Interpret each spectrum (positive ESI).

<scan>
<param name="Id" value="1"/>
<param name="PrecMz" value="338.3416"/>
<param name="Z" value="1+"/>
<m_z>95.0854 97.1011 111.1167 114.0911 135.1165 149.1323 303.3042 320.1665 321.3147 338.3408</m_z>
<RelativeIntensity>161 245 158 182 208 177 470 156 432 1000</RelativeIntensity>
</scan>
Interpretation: C22H44NO+; most likely C22H43NO as [M+H]+. No structure assigned. (p = 0.97). Observed at 451 s.
Fragment ions: 95.0854 C7H11+ | 97.1011 C7H13+ | 111.1167 C8H15+ | 114.0911 C6H12NO+ | 135.1165 C10H15+ | 149.1323 C11H17+ | 303.3042 C22H39+ (H2O + NH3 lost) | 321.3147 C22H41O+ (NH3 lost) | 338.3408 C22H44NO+ (precursor)

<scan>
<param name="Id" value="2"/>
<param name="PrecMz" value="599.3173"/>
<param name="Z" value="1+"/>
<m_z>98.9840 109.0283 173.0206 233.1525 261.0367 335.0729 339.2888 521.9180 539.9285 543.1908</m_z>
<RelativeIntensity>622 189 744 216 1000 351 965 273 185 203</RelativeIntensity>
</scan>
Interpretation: C27H52O12P+; most likely C27H51O12P as [M+H]+. No structure assigned. (p = 0.92). Observed at 739 s.
Fragment ions: 98.9840 H4O4P+ | 109.0283 C6H5O2+ | 173.0206 C3H10O6P+ | 233.1525 C15H21O2+ | 261.0367 C6H14O9P+ | 335.0729 C9H20O11P+ | 339.2888 C21H39O3+

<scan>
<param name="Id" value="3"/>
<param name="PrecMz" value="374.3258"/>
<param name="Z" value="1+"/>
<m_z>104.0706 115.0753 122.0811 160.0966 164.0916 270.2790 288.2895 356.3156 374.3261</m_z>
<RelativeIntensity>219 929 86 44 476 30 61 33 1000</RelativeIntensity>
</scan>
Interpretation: Best ion formula, uncertain: C21H44NO4+. (p = 0.79). Observed at 1027 s.
Fragment ions: 104.0706 C4H10NO2+ | 115.0753 C6H11O2+ | 122.0811 C4H12NO3+ | 160.0966 C7H14NO3+ | 164.0916 C6H14NO4+ | 288.2895 C17H38NO2+ (C4H6O2 lost) | 374.3261 C21H44NO4+ (precursor)
Possible structures for C21H43NO4 [M+H]+ (probability): 0.13 CCCCCCCCCCCCCCC[N+](CCO)(CCO)CC(=O)[O-] (in silico) | 0.87 none of these

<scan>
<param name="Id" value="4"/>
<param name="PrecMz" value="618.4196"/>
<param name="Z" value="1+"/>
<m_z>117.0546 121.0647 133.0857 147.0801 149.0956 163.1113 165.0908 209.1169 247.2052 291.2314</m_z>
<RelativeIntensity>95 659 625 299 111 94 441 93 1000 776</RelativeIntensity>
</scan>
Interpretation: C32H60NO10+; most likely C32H56O10 as [M+NH4]+. No structure assigned. (p = 0.92). Observed at 945 s.
Fragment ions: 117.0546 C5H9O3+ | 121.0647 C8H9O+ | 133.0857 C6H13O3+ | 147.0801 C10H11O+ | 149.0956 C10H13O+ | 163.1113 C11H15O+ | 165.0908 C10H13O2+ | 209.1169 C12H17O3+ | 247.2052 C17H27O+ | 291.2314 C19H31O2+
Possible structures for C32H56O10 [M+NH4]+ (probability): 0.48 CCCCCCCCCc1ccc(OCCOCCOCCOCCOCCOCCOCCOCCC(=O)O)cc1 | 0.06 CCCCCCCCCc1ccc(OCCOCCOCCOCCOCCOCCOCCOCC(=O)OC)cc1 | 0.46 none of these

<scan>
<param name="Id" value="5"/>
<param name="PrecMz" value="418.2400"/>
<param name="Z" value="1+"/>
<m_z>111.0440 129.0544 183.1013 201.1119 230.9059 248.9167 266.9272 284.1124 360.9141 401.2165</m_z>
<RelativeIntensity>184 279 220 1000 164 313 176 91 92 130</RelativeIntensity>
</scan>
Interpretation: Ion formula C20H36NO8+; adduct and structure open. (p = 1.00). Observed at 439 s.
Fragment ions: 111.0440 C6H7O2+ | 129.0544 C6H9O3+ | 183.1013 C10H15O3+ | 201.1119 C10H17O4+ | 401.2165 C20H33O8+ (NH3 lost)

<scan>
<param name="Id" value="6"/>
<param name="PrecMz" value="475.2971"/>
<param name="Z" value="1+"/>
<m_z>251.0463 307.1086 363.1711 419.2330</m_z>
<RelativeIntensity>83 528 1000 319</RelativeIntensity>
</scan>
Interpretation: C28H44O4P+; most likely C28H43O4P as [M+H]+. No structure assigned. Class: Organic phosphoric acids and derivatives. (p = 0.99). Observed at 1146 s.
Fragment ions: 251.0463 C12H12O4P+ | 307.1086 C16H20O4P+ | 363.1711 C20H28O4P+ | 419.2330 C24H36O4P+ (C4H8 lost)
Possible structures for C28H43O4P [M+H]+ (probability): 0.36 bis(2,4-ditert-butylphenyl) hydrogen phosphate, CC(C)(C)c1ccc(OP(=O)(O)Oc2ccc(C(C)(C)C)cc2C(C)(C)C)c(C(C)(C)C)c1 | 0.64 none of these

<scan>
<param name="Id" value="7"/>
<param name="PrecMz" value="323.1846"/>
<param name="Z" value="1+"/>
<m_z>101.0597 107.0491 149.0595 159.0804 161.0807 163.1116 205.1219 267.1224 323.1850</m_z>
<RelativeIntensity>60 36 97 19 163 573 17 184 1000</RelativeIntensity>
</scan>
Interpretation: Best ion formula, uncertain: C18H27O5+. (p = 0.60). Observed at 640 s.
Fragment ions: 101.0597 C5H9O2+ | 107.0491 C7H7O+ | 149.0595 C9H9O2+ | 161.0807 C7H13O4+ | 163.1116 C11H15O+ | 267.1224 C14H19O5+ (C4H8 lost) | 323.1850 C18H27O5+ (precursor)

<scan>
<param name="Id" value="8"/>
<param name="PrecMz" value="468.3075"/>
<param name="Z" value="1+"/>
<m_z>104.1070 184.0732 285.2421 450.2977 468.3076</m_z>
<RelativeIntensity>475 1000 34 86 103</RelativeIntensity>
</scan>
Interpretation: [M+H]+ of LPC 14:0, C22H46NO7P (rule-based lipid annotation). The spectrum gives chain length, not branching or attachment site. Observed at 872 s.
Fragment ions: 104.1070 C5H14NO+ | 184.0732 C5H15NO4P+ | 450.2977 C22H45NO6P+ (H2O lost) | 468.3076 C22H47NO7P+ (precursor)

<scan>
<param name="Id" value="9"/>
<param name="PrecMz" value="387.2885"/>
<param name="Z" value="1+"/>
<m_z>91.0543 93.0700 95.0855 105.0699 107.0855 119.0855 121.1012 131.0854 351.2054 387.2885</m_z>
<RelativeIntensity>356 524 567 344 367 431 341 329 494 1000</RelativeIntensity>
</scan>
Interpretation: Ion formula C25H39O3+; adduct and structure open. (p = 0.99). Observed at 971 s.
Fragment ions: 91.0543 C7H7+ | 93.0700 C7H9+ | 95.0855 C7H11+ | 105.0699 C8H9+ | 107.0855 C8H11+ | 119.0855 C9H11+ | 121.1012 C9H13+ | 131.0854 C10H11+ | 387.2885 C25H39O3+ (precursor)

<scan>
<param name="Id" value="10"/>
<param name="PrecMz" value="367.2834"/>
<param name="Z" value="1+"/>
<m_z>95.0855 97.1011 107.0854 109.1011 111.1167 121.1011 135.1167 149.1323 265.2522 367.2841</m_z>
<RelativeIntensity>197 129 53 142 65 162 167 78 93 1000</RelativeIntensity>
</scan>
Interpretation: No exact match. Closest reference: MG 18:1 ([M+H-H2O]+ 339.2894), shifted by +27.9949 (+CO). That gives C22H39O4+. Treat the relationship as a lead only. Observed at 1121 s.
Fragment ions: 95.0855 C7H11+ | 97.1011 C7H13+ | 107.0854 C8H11+ | 109.1011 C8H13+ | 111.1167 C8H15+ | 121.1011 C9H13+ | 135.1167 C10H15+ | 149.1323 C11H17+ | 265.2522 C18H33O+ | 367.2841 C22H39O4+ (precursor)

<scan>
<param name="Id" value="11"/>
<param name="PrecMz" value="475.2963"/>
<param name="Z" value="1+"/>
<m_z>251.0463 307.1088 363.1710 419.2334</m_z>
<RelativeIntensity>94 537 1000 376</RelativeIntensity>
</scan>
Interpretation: C28H44O4P+; most likely C28H43O4P as [M+H]+. No structure assigned. (p = 0.99). Observed at 1024 s.
Fragment ions: 251.0463 C12H12O4P+ | 307.1088 C16H20O4P+ | 363.1710 C20H28O4P+ | 419.2334 C24H36O4P+ (C4H8 lost)
Possible structures for C28H43O4P [M+H]+ (probability): 0.36 bis(2,4-ditert-butylphenyl) hydrogen phosphate, CC(C)(C)c1ccc(OP(=O)(O)Oc2ccc(C(C)(C)C)cc2C(C)(C)C)c(C(C)(C)C)c1 | 0.64 none of these

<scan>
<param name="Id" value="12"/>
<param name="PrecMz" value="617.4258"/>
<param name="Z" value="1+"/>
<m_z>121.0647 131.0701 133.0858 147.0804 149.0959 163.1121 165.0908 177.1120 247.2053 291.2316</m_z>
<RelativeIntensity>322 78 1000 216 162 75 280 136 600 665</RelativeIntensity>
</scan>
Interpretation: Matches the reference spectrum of Nonoxynol-9. Formula C33H60O10, ion [M+H]+, structure CCCCCCCCCc1ccc(OCCOCCOCCOCCOCCOCCOCCOCCOCCO)cc1. Observed at 872 s.
Fragment ions: 121.0647 C8H9O+ | 133.0858 C6H13O3+ (*CCOCCOCCO) | 147.0804 C10H11O+ | 149.0959 C10H13O+ | 165.0908 C10H13O2+ | 177.1120 C8H17O4+ (*CCOCCOCCOCCO) | 247.2053 C17H27O+ (*CCOc1ccc(CCCCCCCCC)cc1) | 291.2316 C19H31O2+ (*CCOCCOc1ccc(CCCCCCCCC)cc1)

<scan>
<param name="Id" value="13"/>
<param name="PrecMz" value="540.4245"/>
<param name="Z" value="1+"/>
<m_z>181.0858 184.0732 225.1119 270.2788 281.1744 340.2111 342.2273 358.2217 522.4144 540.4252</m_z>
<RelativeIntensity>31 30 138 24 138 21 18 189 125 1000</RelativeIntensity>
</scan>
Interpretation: Ion formula C31H58NO6+; adduct and structure open. (p = 0.95). Observed at 1075 s.
Fragment ions: 181.0858 C10H13O3+ | 184.0732 C9H12O4+• | 225.1119 C12H17O4+ | 270.2788 C17H36NO+ | 281.1744 C16H25O4+ | 340.2111 C18H30NO5+ | 342.2273 C18H32NO5+ | 358.2217 C18H32NO6+ | 522.4144 C31H56NO5+ (H2O lost) | 540.4252 C31H58NO6+ (precursor)

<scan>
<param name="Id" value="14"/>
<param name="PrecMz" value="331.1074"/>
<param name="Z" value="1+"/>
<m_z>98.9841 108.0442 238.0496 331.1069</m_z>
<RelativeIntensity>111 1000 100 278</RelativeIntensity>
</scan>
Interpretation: C20H15N2O3+; most likely C20H14N2O3 as [M+H]+. No structure assigned. (p = 0.92). Observed at 216 s.
Fragment ions: 108.0442 C6H6NO+ | 238.0496 C14H8NO3+ (C6H7N lost) | 331.1069 C20H15N2O3+ (precursor)

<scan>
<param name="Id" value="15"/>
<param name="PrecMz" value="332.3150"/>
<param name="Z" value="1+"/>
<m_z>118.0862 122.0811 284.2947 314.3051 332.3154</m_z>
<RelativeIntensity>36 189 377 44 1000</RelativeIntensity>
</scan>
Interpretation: C19H42NO3+; most likely C19H41NO3 as [M+H]+. No structure assigned. (p = 0.78). Observed at 1165 s.
Fragment ions: 118.0862 C5H12NO2+ | 122.0811 C4H12NO3+ | 284.2947 C18H38NO+ (CH4O2 lost) | 314.3051 C19H40NO2+ (H2O lost) | 332.3154 C19H42NO3+ (precursor)
Possible structures for C19H41NO3 [M+H]+ (probability): 0.20 CCCCCCCCCCCCCCC[N+]([O-])(CCO)CCO (in silico) | 0.80 none of these

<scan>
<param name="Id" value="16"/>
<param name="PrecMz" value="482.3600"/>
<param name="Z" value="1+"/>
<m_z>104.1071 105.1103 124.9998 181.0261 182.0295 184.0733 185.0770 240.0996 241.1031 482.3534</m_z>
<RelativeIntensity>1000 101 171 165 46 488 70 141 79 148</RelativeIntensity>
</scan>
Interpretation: [M+H]+ of LPC O-16:0, C24H52NO6P; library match, given at the level the spectrum supports. Branching and the place of the chain on the backbone are not determined. Observed at 1154 s.
Fragment ions: 104.1071 C5H14NO+ | 124.9998 C2H6O4P+ | 181.0261 C5H10O5P+ | 184.0733 C5H15NO4P+ | 240.0996 C8H19NO5P+

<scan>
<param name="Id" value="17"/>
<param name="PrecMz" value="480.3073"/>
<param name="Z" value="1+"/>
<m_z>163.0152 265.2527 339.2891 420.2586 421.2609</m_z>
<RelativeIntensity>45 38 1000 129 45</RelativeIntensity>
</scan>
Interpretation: Fragments are those of a lysophosphatidylethanolamine. Mass fits LPE 18:1, C23H46NO7P, as [M+H]+. Observed at 1079 s.
Fragment ions: 163.0152 C5H8O4P+ | 339.2891 C21H39O3+

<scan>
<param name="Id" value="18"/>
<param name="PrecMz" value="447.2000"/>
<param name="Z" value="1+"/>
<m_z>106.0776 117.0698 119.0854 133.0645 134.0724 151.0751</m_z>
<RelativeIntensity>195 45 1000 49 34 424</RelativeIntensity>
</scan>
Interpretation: C24H31O8+; most likely C24H30O8 as [M+H]+. No structure assigned. (p = 0.72). Observed at 520 s.
Fragment ions: 106.0776 C8H10+• | 117.0698 C9H9+ | 119.0854 C9H11+ | 133.0645 C9H9O+ | 151.0751 C9H11O2+
Possible structures for C24H30O8 [M+H]+ (probability): 0.13 COc1ccc(C2OC3COC(c4ccc(C)c(C)c4)OC3C(C(O)CO)O2)cc1OC | 0.09 COc1ccc(C2OCC3OC(c4ccc(C)c(C)c4)OC(C(O)CO)C3O2)cc1OC | 0.78 none of these

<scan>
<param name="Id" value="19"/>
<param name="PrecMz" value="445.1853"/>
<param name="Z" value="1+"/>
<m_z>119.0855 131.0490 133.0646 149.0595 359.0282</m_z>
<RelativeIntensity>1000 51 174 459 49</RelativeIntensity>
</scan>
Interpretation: C24H29O8+; most likely C24H28O8 as [M+H]+. No structure assigned. (p = 0.91). Observed at 453 s.
Fragment ions: 119.0855 C9H11+ | 131.0490 C9H7O+ | 133.0646 C9H9O+ | 149.0595 C9H9O2+

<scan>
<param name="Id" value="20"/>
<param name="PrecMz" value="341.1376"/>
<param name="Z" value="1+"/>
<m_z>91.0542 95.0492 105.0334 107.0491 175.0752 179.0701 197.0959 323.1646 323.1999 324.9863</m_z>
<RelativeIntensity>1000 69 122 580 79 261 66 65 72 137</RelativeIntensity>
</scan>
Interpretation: C20H21O5+; most likely C20H20O5 as [M+H]+. No structure assigned. (p = 0.98). Observed at 617 s.
Fragment ions: 91.0542 C7H7+ | 95.0492 C6H7O+ | 105.0334 C7H5O+ | 107.0491 C7H7O+ | 175.0752 C11H11O2+ | 179.0701 C10H11O3+ | 197.0959 C14H13O+

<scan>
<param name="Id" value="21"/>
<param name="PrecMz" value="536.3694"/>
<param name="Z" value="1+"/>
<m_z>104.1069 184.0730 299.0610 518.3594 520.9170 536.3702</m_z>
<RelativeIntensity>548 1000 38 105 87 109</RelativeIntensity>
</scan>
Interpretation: Fragments are those of a lysophosphatidylcholine. Mass fits LPC 19:1, C27H54NO7P, as [M+H]+. The chain is known only by its carbons and double bonds. Observed at 1198 s.
Fragment ions: 104.1069 C5H14NO+ | 184.0730 C5H15NO4P+ | 518.3594 C27H53NO6P+ (H2O lost) | 536.3702 C27H55NO7P+ (precursor)

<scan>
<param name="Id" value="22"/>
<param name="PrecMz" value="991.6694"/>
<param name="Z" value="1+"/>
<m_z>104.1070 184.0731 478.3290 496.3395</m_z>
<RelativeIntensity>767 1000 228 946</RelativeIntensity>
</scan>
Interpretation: Ion formula C48H101N2O14P2+; adduct and structure open. (p = 0.99). Observed at 1060 s.
Fragment ions: 104.1070 C5H14NO+ | 184.0731 C5H15NO4P+

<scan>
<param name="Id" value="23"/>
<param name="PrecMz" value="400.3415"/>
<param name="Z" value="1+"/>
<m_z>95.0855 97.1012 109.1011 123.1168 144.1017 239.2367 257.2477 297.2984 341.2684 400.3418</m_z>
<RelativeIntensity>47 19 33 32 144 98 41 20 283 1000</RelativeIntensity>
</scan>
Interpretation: Level 3: C23H46NO4 | [M]+ | CAR 16:0 or isomer. Observed at 1032 s.
Fragment ions: 144.1017 C7H14NO2+ | 239.2367 C16H31O+ | 257.2477 C16H33O2+ | 341.2684 C20H37O4+ (C3H9N lost) | 400.3418 C23H46NO4+ (precursor)

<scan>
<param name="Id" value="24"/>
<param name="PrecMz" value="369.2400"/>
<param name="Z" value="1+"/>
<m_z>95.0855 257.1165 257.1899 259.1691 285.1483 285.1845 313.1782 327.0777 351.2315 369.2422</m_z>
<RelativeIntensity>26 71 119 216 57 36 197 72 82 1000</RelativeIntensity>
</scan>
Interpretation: Ion formula C24H33O3+; adduct and structure open. (p = 0.95). Observed at 1138 s.
Fragment ions: 95.0855 C7H11+ | 257.1165 C16H17O3+ | 257.1899 C18H25O+ | 259.1691 C17H23O2+ | 285.1483 C18H21O3+ (C6H12 lost) | 285.1845 C19H25O2+ (C5H8O lost) | 313.1782 C20H25O3+ (C4H8 lost) | 351.2315 C24H31O2+ (H2O lost) | 369.2422 C24H33O3+ (precursor)

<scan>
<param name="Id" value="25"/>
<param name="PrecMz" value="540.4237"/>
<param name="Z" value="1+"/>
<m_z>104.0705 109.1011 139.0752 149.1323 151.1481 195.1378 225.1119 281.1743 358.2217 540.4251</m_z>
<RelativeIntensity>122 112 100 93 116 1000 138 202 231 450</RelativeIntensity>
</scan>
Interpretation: Best ion formula, uncertain: C31H58NO6+. (p = 0.67). Observed at 1142 s.
Fragment ions: 104.0705 C4H10NO2+ | 109.1011 C8H13+ | 139.0752 C8H11O2+ | 149.1323 C11H17+ | 151.1481 C11H19+ | 195.1378 C12H19O2+ | 225.1119 C12H17O4+ | 281.1743 C16H25O4+ | 358.2217 C18H32NO6+ | 540.4251 C31H58NO6+ (precursor)

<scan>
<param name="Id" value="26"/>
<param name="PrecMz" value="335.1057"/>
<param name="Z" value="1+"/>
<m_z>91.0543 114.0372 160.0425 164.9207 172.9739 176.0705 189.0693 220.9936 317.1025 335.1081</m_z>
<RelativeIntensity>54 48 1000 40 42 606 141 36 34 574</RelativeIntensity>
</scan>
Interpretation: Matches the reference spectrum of Penicillin G. Formula C16H18N2O4S, ion [M+H]+, structure OC(=O)C1N2C(=O)C(NC(=O)Cc3ccccc3)C2SC1(C)C. Observed at 303 s.
Fragment ions: 91.0543 C7H7+ benzyl/tropylium | 114.0372 C5H8NS+ | 160.0425 C6H10NO2S+ | 176.0705 C10H10NO2+ | 335.1081 C16H19N2O4S+ (precursor)

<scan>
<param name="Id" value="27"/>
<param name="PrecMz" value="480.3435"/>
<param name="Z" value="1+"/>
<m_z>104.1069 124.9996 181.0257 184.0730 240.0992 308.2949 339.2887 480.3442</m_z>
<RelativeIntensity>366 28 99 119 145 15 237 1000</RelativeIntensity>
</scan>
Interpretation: C24H51NO6P+; most likely C24H50NO6P as [M+H]+. No structure assigned. (p = 0.92). Observed at 1140 s.
Fragment ions: 104.1069 C5H14NO+ | 124.9996 C2H6O4P+ | 181.0257 C5H10O5P+ | 184.0730 C5H15NO4P+ | 240.0992 C8H19NO5P+ | 339.2887 C21H39O3+ | 480.3442 C24H51NO6P+ (precursor)

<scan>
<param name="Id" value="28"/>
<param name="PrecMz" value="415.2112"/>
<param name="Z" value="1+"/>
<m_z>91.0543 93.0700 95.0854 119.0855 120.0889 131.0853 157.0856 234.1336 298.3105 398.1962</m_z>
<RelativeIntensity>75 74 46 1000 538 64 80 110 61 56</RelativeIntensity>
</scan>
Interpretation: Ion formula C24H31O6+; adduct and structure open. (p = 0.95). Observed at 1006 s.
Fragment ions: 91.0543 C7H7+ | 93.0700 C7H9+ | 95.0854 C7H11+ | 119.0855 C9H11+ | 131.0853 C10H11+ | 157.0856 C8H13O3+

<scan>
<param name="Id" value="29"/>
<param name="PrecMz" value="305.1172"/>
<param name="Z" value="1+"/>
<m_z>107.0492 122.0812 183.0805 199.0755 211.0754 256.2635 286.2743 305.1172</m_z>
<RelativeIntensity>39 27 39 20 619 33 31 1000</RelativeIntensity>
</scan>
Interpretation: Ion formula C20H17O3+; adduct and structure open. (p = 1.00). Observed at 553 s.
Fragment ions: 107.0492 C7H7O+ | 183.0805 C13H11O+ | 211.0754 C14H11O2+ (C6H6O lost) | 305.1172 C20H17O3+ (precursor)

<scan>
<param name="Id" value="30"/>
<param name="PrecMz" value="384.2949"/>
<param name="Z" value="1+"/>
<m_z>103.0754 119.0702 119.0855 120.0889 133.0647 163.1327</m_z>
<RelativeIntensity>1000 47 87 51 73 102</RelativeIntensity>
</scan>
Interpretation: C18H42NO7+; most likely C18H38O7 as [M+NH4]+. No structure assigned. Class: Organooxygen compounds. (p = 0.98). Observed at 693 s.
Fragment ions: 103.0754 C5H11O2+ | 119.0702 C5H11O3+ | 119.0855 C9H11+ | 133.0647 C9H9O+ | 163.1327 C8H19O3+
Possible structures for C18H38O7 [M+NH4]+ (probability): 0.19 CCCCOCCOCCOCOCOCCOCCOCCCC (in silico) | 0.81 none of these

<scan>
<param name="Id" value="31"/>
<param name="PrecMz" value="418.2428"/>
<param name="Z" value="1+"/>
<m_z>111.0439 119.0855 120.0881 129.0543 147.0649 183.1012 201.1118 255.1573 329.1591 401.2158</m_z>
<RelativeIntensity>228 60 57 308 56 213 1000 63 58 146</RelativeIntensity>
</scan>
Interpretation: Ion formula C20H36NO8+; adduct and structure open. (p = 1.00). Observed at 291 s.
Fragment ions: 111.0439 C6H7O2+ | 119.0855 C9H11+ | 129.0543 C6H9O3+ | 147.0649 C6H11O4+ | 183.1012 C10H15O3+ | 201.1118 C10H17O4+ | 329.1591 C16H25O7+ (C4H11NO lost) | 401.2158 C20H33O8+ (NH3 lost)

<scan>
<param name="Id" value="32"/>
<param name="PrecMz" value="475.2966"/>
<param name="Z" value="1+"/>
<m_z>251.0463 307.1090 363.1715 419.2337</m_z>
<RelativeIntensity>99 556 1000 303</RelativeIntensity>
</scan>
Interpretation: C28H44O4P+; most likely C28H43O4P as [M+H]+. No structure assigned. (p = 0.99). Observed at 1084 s.
Fragment ions: 251.0463 C12H12O4P+ | 307.1090 C16H20O4P+ | 363.1715 C20H28O4P+ | 419.2337 C24H36O4P+ (C4H8 lost)
Possible structures for C28H43O4P [M+H]+ (probability): 0.36 bis(2,4-ditert-butylphenyl) hydrogen phosphate, CC(C)(C)c1ccc(OP(=O)(O)Oc2ccc(C(C)(C)C)cc2C(C)(C)C)c(C(C)(C)C)c1 | 0.64 none of these

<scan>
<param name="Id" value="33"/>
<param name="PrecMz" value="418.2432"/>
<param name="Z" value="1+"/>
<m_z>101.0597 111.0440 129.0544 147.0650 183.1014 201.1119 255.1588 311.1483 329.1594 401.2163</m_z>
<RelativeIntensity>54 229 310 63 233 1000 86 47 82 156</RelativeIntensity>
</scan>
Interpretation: Ion formula C20H36NO8+; adduct and structure open. (p = 1.00). Observed at 571 s.
Fragment ions: 101.0597 C5H9O2+ | 111.0440 C6H7O2+ | 129.0544 C6H9O3+ | 147.0650 C6H11O4+ | 183.1014 C10H15O3+ | 201.1119 C10H17O4+ | 255.1588 C14H23O4+ | 329.1594 C16H25O7+ (C4H11NO lost) | 401.2163 C20H33O8+ (NH3 lost)

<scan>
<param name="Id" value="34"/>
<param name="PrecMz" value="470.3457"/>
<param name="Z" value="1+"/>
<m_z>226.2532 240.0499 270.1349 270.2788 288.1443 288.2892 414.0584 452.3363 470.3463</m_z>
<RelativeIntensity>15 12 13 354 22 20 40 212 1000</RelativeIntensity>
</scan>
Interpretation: Best formula C26H47NO6 as [M+H]+; not identified further. Observed at 1181 s.
Fragment ions: 226.2532 C15H32N+ | 270.2788 C17H36NO+ | 288.1443 C13H22NO6+ | 288.2892 C17H38NO2+ | 452.3363 C26H46NO5+ (H2O lost) | 470.3463 C26H48NO6+ (precursor)

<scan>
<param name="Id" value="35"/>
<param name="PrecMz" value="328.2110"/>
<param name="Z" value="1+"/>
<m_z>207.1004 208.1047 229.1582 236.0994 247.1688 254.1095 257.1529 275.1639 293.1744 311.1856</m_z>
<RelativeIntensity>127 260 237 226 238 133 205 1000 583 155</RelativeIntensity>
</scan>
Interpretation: C17H30NO5+; most likely C17H26O5 as [M+NH4]+. No structure assigned. (p = 0.99). Observed at 536 s.
Fragment ions: 229.1582 C16H21O+ (CH9NO4 lost) | 247.1688 C16H23O2+ (CH7NO3 lost) | 257.1529 C17H21O2+ (H9NO3 lost) | 275.1639 C17H23O3+ (2 H2O + NH3 lost) | 293.1744 C17H25O4+ (H2O + NH3 lost) | 311.1856 C17H27O5+ (NH3 lost)
Possible structures for C17H26O5 [M+NH4]+ (probability): 0.07 Cytosporin C, CCCCCC1=C(C=O)C2OC(C)(C)C(O)CC23OC3C1O | 0.04 CCCCC12CCC3C(C)CCC4CC(=O)OC(O1)C43OO2 | 0.89 none of these

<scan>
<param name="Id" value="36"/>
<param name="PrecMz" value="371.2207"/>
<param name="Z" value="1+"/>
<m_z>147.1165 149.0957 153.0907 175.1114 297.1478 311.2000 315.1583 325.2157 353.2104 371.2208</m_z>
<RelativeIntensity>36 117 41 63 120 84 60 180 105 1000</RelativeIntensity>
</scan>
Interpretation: Ion formula C23H31O4+; adduct and structure open. (p = 0.99). Observed at 760 s.
Fragment ions: 147.1165 C11H15+ | 149.0957 C10H13O+ | 153.0907 C9H13O2+ | 175.1114 C12H15O+ | 297.1478 C19H21O3+ (C4H10O lost) | 311.2000 C21H27O2+ (C2H4O2 lost) | 315.1583 C19H23O4+ (C4H8 lost) | 325.2157 C22H29O2+ (CH2O2 lost) | 353.2104 C23H29O3+ (H2O lost) | 371.2208 C23H31O4+ (precursor)

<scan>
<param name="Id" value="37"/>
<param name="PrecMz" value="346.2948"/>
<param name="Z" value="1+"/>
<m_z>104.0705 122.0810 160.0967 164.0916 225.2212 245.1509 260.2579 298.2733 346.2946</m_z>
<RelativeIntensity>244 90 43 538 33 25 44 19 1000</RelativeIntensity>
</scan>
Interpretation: C19H40NO4+; most likely C19H39NO4 as [M+H]+. No structure assigned. (p = 0.73). Observed at 790 s.
Fragment ions: 104.0705 C4H10NO2+ | 122.0810 C4H12NO3+ | 160.0967 C7H14NO3+ | 164.0916 C6H14NO4+ | 225.2212 C15H29O+ | 260.2579 C15H34NO2+ (C4H6O2 lost) | 346.2946 C19H40NO4+ (precursor)
Possible structures for C19H39NO4 [M+H]+ (probability): 0.15 CCCCCCCCCCCCC[N+](CCO)(CCO)CC(=O)[O-] (in silico) | 0.85 none of these

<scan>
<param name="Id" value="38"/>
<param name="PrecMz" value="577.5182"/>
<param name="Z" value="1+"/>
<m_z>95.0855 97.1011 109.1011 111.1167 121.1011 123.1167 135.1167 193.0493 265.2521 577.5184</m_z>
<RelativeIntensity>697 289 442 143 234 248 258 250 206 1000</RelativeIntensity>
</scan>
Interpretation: Ion formula C37H69O4+; adduct and structure open. (p = 1.00). Observed at 623 s.
Fragment ions: 95.0855 C7H11+ | 97.1011 C7H13+ | 109.1011 C8H13+ | 111.1167 C8H15+ | 121.1011 C9H13+ | 123.1167 C9H15+ | 135.1167 C10H15+ | 265.2521 C18H33O+ | 577.5184 C37H69O4+ (precursor)

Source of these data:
Source: Homo sapiens
MS platform: LTQ Orbitrap Velos
Preparation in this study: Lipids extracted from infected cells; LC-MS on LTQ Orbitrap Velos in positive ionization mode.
Material: cells
Treatment: mock infection
Strain: 2B4
Method: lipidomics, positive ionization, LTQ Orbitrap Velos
Dose: MOI 5
Time: 72 h post-infection
Dataset: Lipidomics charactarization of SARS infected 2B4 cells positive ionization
Tags: proteomics
